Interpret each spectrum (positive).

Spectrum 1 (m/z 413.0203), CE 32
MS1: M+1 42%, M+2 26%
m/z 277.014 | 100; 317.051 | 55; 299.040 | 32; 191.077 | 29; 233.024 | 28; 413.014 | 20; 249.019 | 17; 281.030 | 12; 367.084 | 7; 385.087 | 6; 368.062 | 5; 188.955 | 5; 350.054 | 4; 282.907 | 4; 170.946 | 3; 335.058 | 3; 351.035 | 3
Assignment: No confident match or formula. RT 0.5 min.

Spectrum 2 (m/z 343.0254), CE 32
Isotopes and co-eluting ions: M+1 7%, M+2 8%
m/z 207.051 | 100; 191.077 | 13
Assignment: Formula only (level 4): C11H14BrF3N2O2, [M+H]+. RT 0.6 min.
Peak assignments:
- m/z 207.051 C8H8F3NO2+•

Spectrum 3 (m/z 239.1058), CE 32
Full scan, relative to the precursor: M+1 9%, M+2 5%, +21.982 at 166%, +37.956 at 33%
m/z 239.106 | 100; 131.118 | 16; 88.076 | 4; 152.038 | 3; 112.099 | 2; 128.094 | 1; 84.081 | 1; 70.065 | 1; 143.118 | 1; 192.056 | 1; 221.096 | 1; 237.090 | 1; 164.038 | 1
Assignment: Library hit: 4-(2-Hydroxyethyl)-1-piperazineethanesulfonic acid; C8H18N2O4S; [M+H]+; O=S(=O)([O-])CCN1CC[NH+](CCO)CC1. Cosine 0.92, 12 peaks. RT 0.6 min.
Peak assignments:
- m/z 239.106 C8H19N2O4S+ precursor
- m/z 221.096 C8H17N2O3S+ (loss of H2O)
- m/z 164.038 C5H10NO3S+ (loss of C3H9NO)
- m/z 152.038 C4H10NO3S+ (loss of C4H9NO)
- m/z 143.118 C7H15N2O+ (loss of CH4O3S)
- m/z 131.118 C6H15N2O+ (loss of C2H4O3S)
- m/z 88.076 C4H10NO+ (loss of C4H9NO3S)
- m/z 84.081 C5H10N+ (loss of C3H9NO4S)
- m/z 70.065 C4H8N+ (loss of C4H11NO4S)

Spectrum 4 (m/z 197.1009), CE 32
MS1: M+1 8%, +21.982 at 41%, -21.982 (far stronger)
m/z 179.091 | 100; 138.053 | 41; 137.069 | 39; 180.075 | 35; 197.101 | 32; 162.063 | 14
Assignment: Arginine, C6H14N4O2, [M+Na]+, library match (level 2). SMILES N=C(N)NCCCC(N)C(=O)O. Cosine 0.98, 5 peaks. RT 0.6 min.
Peak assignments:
- m/z 197.101 C6H14N4NaO2+ precursor
- m/z 180.075 C6H11N3NaO2+ (loss of NH3)
- m/z 179.091 C6H12N4NaO+ (loss of H2O)
- m/z 138.053 C5H9NNaO2+ (loss of CH5N3)
- m/z 137.069 C5H10N2NaO+ (loss of CH4N2O)

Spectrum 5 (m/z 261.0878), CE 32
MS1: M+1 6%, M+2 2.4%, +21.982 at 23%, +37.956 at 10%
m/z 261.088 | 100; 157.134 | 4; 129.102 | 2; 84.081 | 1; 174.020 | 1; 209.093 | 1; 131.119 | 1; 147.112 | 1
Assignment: 4-(2-Hydroxyethyl)-1-piperazineethanesulfonic acid, O=S(=O)(O)CCN1CCN(CCO)CC1; C8H18N2O4S, [M+Na]+. No standard was run. Class: Diazinanes. Confidence 0.91. RT 0.6 min.
Peak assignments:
- m/z 261.088 C8H18N2NaO4S+ precursor
- m/z 174.020 C4H9NNaO3S+ (loss of C4H9NO)
- m/z 157.134 C8H17N2O+ (loss of HNaO3S)
- m/z 131.119 C6H15N2O+ (loss of C2H3NaO3S)
- m/z 129.102 C6H13N2O+ (loss of C2H5NaO3S)
- m/z 84.081 C5H10N+ (loss of C3H8NNaO4S)
Candidates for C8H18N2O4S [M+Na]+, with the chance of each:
- 91% 4-(2-Hydroxyethyl)-1-piperazineethanesulfonic acid, O=S(=O)(O)CCN1CCN(CCO)CC1
- 9% none of these

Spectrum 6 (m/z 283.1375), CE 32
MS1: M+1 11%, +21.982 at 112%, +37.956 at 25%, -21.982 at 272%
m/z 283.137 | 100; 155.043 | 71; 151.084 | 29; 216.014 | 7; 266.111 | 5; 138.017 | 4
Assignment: Likely formula C10H20N4O4 ([M+Na]+, ion C10H20N4NaO4+). Confidence 1.00. RT 0.6 min.
Peak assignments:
- m/z 283.137 C10H20N4NaO4+ precursor
- m/z 266.111 C10H17N3NaO4+ (loss of NH3)
- m/z 155.043 C4H8N2NaO3+ (loss of C6H12N2O)
- m/z 151.084 C6H12N2NaO+ (loss of C4H8N2O3)
Candidates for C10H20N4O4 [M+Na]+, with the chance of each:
- 21% Lys-Asn, NCCCCC(N)C(=O)NC(CC(N)=O)C(=O)O
- 79% none of these

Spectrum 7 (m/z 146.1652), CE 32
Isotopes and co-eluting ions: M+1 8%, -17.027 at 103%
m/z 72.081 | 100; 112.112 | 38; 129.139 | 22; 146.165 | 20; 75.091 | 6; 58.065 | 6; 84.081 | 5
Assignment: Putatively spermidine (C7H19N3, [M+H]+): NCCCCNCCCN. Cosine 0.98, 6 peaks. RT 0.5 min.
Peak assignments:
- m/z 146.165 C7H20N3+ precursor
- m/z 129.139 C7H17N2+ (loss of NH3)
- m/z 75.091 C3H11N2+ (loss of C4H9N)
- m/z 72.081 C4H10N+ (loss of C3H10N2)
- m/z 58.065 C3H8N+ (loss of C4H12N2)

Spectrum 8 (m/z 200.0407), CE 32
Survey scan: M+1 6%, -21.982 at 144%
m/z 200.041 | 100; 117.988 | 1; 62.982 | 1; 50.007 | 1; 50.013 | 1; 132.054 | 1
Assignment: Unassigned. RT 0.6 min.

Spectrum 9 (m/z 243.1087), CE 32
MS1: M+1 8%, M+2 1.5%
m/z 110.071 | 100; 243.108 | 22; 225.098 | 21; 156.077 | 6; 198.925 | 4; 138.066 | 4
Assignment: Composition C9H15N4O4+; not identified further. Confidence 1.00. RT 0.5 min.
Peak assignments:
- m/z 243.108 C9H15N4O4+ precursor
- m/z 225.098 C9H13N4O3+ (loss of H2O)
- m/z 156.077 C6H10N3O2+ (loss of C3H5NO2)
- m/z 138.066 C6H8N3O+ (loss of C3H7NO3)
- m/z 110.071 C5H8N3+ (loss of C4H7NO4)

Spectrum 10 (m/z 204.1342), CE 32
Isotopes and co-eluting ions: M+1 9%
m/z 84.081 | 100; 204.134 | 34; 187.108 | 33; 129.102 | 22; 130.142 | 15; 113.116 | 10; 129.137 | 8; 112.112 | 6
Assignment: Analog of Lysyl-serine (NCCCCC(N)C(=O)NC(CO)C(=O)O); mass difference -30.0106, -CH2O. Formula C8H17N3O3, [M+H]+. The formula is firmer than the structure. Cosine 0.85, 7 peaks. RT 0.5 min.
Peak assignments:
- m/z 204.134 C8H18N3O3+ precursor
- m/z 187.108 C8H15N2O3+ (loss of NH3)
- m/z 129.102 C6H13N2O+ (loss of C2H5NO2)
- m/z 84.081 C5H10N+ (loss of C3H8N2O3)

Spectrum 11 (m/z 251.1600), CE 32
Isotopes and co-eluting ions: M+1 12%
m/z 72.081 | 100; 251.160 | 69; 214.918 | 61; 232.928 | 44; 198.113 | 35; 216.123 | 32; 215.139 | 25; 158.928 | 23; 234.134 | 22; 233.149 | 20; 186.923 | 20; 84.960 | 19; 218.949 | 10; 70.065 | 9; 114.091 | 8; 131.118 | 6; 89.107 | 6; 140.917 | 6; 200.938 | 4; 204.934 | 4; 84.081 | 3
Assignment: Likely formula C10H22N2O5 ([M+H]+, ion C10H23N2O5+). Class: Organooxygen compounds. Confidence 0.97. RT 0.5 min.
Peak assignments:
- m/z 251.160 C10H23N2O5+ precursor
- m/z 234.134 C10H20NO5+ (loss of NH3)
- m/z 233.149 C10H21N2O4+ (loss of H2O)
- m/z 216.123 C10H18NO4+ (loss of H2O + NH3)
- m/z 215.139 C10H19N2O3+ (loss of 2 H2O)
- m/z 198.113 C10H16NO3+ (loss of 2 H2O + NH3)
- m/z 131.118 C6H15N2O+ (loss of C4H8O4)
- m/z 114.091 C6H12NO+ (loss of C4H11NO4)
- m/z 89.107 C4H13N2+ (loss of C6H10O5)
- m/z 72.081 C4H10N+ (loss of C6H13NO5)
- m/z 70.065 C4H8N+ (loss of C6H15NO5)

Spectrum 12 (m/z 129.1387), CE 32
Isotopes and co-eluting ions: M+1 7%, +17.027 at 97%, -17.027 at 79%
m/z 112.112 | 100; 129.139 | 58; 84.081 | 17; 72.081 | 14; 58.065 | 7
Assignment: Composition C7H17N2+; not identified further. Class: Organonitrogen compounds. Possibly formed in the source. Confidence 1.00. RT 0.5 min.
Peak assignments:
- m/z 129.139 C7H17N2+ precursor
- m/z 112.112 C7H14N+ (loss of NH3)
- m/z 84.081 C5H10N+ (loss of C2H7N)
- m/z 72.081 C4H10N+ (loss of C3H7N)
- m/z 58.065 C3H8N+ (loss of C4H9N)

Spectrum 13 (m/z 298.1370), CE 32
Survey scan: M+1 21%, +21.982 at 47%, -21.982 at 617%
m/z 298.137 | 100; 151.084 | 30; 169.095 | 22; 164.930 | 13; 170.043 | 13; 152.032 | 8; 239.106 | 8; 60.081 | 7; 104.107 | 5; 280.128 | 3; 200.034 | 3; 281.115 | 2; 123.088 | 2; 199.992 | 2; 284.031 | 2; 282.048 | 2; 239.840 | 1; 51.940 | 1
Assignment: Likely formula C11H21N3O5 ([M+Na]+, ion C11H21N3NaO5+). Class: Carboxylic acids and derivatives. Another ion of the same compound would help confirm this. Confidence 0.93. RT 0.6 min.
Peak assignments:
- m/z 298.137 C11H21N3NaO5+ precursor
- m/z 170.043 C5H9NNaO4+ (loss of C6H12N2O)
- m/z 169.095 C6H14N2NaO2+ (loss of C5H7NO3)
- m/z 152.032 C5H7NNaO3+ (loss of C6H14N2O2)
- m/z 151.084 C6H12N2NaO+ (loss of C5H9NO4)
- m/z 123.088 C5H12N2Na+ (loss of C6H9NO5)
- m/z 104.107 C5H14NO+ (loss of C6H7N2NaO4)
- m/z 60.081 C3H10N+

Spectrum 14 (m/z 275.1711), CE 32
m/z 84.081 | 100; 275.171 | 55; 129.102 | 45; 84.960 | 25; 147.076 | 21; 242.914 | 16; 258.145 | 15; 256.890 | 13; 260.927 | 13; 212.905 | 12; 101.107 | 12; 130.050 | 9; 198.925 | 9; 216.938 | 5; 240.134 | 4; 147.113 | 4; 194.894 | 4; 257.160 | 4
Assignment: Likely formula C11H22N4O4 ([M+H]+, ion C11H23N4O4+). Confidence 0.99. RT 0.5 min.
Peak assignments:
- m/z 275.171 C11H23N4O4+ precursor
- m/z 258.145 C11H20N3O4+ (loss of NH3)
- m/z 240.134 C11H18N3O3+ (loss of H2O + NH3)
- m/z 147.076 C5H11N2O3+ (loss of C6H12N2O)
- m/z 130.050 C5H8NO3+ (loss of C6H15N3O)
- m/z 129.102 C6H13N2O+ (loss of C5H10N2O3)
- m/z 101.107 C5H13N2+ (loss of C6H10N2O4)
- m/z 84.081 C5H10N+ (loss of C6H13N3O4)
Candidates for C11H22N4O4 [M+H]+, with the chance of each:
- 45% Lys-Gln, NCCCCC(N)C(=O)NC(CCC(N)=O)C(=O)O
- 55% none of these

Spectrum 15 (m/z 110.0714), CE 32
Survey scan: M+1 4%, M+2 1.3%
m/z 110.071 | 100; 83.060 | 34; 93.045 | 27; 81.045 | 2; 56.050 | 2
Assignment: Composition C5H8N3+; not identified further. Possibly formed in the source. Confidence 1.00. RT 0.6 min.
Peak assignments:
- m/z 110.071 C5H8N3+ precursor
- m/z 93.045 C5H5N2+ (loss of NH3)
- m/z 83.060 C4H7N2+ (loss of HCN)
- m/z 81.045 C4H5N2+ (loss of CH3N)
- m/z 56.050 C3H6N+ (loss of C2H2N2)

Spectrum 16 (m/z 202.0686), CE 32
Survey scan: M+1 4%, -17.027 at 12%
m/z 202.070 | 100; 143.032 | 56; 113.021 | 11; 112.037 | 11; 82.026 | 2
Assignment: Likely formula C6H13NO5 ([M+Na]+, ion C6H13NNaO5+). Class: Organooxygen compounds. Confidence 0.99. RT 0.6 min.
Peak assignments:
- m/z 202.070 C6H13NNaO5+ precursor
- m/z 143.032 C4H8NaO4+ (loss of C2H5NO)
- m/z 113.021 C3H6NaO3+ (loss of C3H7NO2)
- m/z 112.037 C3H7NNaO2+ (loss of C3H6O3)
- m/z 82.026 C2H5NNaO+ (loss of C4H8O4)
Candidates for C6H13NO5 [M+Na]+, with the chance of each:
- 30% Glucosamine, NC1C(O)OC(CO)C(O)C1O
- 10% 2-amino-3,4,5,6-tetrahydroxyhexanal, NC(C=O)C(O)C(O)C(O)CO
- 3% 6-iminohexane-1,2,3,4,5-pentol, N=CC(O)C(O)C(O)C(O)CO
- 57% none of these

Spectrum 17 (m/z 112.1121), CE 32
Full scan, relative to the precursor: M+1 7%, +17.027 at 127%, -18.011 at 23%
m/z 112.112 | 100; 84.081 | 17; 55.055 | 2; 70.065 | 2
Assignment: Composition C7H14N+; not identified further. Possibly formed in the source. Confidence 1.00. RT 0.5 min.
Peak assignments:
- m/z 112.112 C7H14N+ precursor
- m/z 84.081 C5H10N+ (loss of C2H4)
- m/z 70.065 C4H8N+ (loss of C3H6)
- m/z 55.055 C4H7+ (loss of C3H7N)

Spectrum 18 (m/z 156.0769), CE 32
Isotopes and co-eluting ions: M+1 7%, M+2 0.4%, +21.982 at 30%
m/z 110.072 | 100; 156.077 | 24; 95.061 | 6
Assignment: Composition C6H10N3O2+; not identified further. Class: Carboxylic acids and derivatives. Possibly formed in the source. Confidence 1.00. RT 0.6 min.
Peak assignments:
- m/z 156.077 C6H10N3O2+ precursor
- m/z 110.072 C5H8N3+ (loss of CH2O2)
- m/z 95.061 C5H7N2+ (loss of CH3NO2)

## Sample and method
Sample origin: Homo sapiens
Instrument: Thermo Q Exactive HF-X Orbitrap
Material: seminal plasma
Clinical group: normal semen quality
Birth outcome: Not-live birth
Sample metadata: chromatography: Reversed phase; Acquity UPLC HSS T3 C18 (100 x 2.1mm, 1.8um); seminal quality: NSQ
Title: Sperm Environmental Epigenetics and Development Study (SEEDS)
